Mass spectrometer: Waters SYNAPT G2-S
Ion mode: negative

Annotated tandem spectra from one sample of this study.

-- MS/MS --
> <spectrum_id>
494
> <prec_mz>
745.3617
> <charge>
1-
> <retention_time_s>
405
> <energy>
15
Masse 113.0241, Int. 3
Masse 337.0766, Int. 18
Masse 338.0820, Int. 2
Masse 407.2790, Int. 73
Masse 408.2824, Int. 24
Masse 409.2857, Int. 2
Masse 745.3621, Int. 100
Ion formula C36H57O16-; adduct and structure open. Confidence 0.98.
Annotated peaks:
m/z 745.3621 C36H57O16- precursor
m/z 407.2790 C24H39O5-
m/z 337.0766 C12H17O11-
m/z 113.0241 C5H5O3-

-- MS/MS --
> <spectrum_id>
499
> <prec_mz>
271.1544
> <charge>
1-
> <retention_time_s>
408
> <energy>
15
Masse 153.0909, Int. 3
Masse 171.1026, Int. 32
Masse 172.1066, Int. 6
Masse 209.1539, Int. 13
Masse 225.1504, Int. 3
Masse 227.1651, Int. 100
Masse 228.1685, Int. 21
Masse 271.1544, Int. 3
Ion formula C14H23O5-; adduct and structure open. Confidence 1.00.
Annotated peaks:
m/z 271.1544 C14H23O5- precursor
m/z 227.1651 C13H23O3- loss of CO2
m/z 209.1539 C13H21O2- loss of CH2O3
m/z 171.1026 C9H15O3- loss of C5H8O2

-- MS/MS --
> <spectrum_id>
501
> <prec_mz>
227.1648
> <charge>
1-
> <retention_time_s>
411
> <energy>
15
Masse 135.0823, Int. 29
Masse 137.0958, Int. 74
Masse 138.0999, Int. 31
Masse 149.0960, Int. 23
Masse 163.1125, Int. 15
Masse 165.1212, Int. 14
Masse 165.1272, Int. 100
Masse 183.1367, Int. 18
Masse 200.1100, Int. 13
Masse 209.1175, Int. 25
Ion formula C13H23O3-; adduct and structure open. Confidence 0.92.
Annotated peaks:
m/z 165.1272 C11H17O- loss of C2H6O2
m/z 163.1125 C11H15O- loss of C2H8O2
m/z 149.0960 C10H13O- loss of C3H10O2
m/z 137.0958 C9H13O- loss of C4H10O2
